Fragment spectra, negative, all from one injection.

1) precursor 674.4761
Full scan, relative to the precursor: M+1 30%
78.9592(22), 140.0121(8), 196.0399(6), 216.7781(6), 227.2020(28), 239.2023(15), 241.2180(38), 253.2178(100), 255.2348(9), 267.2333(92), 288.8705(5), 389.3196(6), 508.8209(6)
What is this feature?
phosphatidylethanolamine; PE 31:1; C36H70NO8P; [M-H]-. Retention 1.7 min. CE 77.
Peak formulas, by exact mass: 389.3196 C22H46O3P-; 267.2333 C17H31O2-; 253.2178 C16H29O2-; 241.2180 C15H29O2-; 239.2023 C15H27O2-; 227.2020 C14H27O2-; 140.0121 C2H7NO4P-; 78.9592 O3P-

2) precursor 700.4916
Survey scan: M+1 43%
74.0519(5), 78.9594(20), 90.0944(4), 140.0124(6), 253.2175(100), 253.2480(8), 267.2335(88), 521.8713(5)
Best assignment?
Level 3: PE 16:1_17:1 | C38H72NO8P | [M-H]-. Retention 1.7 min. CE 77.
Peak formulas, by exact mass: 267.2335 C17H31O2-; 253.2175 C16H29O2-; 140.0124 C2H7NO4P-; 78.9594 O3P-

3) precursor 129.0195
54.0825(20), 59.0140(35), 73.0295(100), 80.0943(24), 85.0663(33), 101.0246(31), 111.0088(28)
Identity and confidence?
The ion is C5H5O4-. Retention 1.7 min. CE 77.
Peak formulas, by exact mass: 111.0088 C5H3O3- loss of H2O; 101.0246 C4H5O3- loss of CO; 73.0295 C3H5O2- loss of C2O2; 59.0140 C2H3O2- loss of C3H2O2
Structure candidates for C5H6O4 [M-H]-, most likely first: 2-hydroxy-3,4-dioxopentanal, CC(=O)C(=O)C(O)C=O 27%; 3,5-dihydroxy-2,3-dihydropyran-4-one, O=C1C(O)=COCC1O 9%; O=CCC(=O)C(=O)CO (in silico) 3%; not listed 61%

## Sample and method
Species: Escherichia coli
Acquired on: Thermo Orbitrap Exploris 240
Preparation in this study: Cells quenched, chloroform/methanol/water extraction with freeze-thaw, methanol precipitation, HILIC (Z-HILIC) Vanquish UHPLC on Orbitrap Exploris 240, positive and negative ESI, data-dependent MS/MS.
Treatment: untreated growth control
Time: 2 h
Strain: clinical isolate
Material: bacterial cell pellet
Sample metadata: sample source: E coli bacteria medium supernatant
Title: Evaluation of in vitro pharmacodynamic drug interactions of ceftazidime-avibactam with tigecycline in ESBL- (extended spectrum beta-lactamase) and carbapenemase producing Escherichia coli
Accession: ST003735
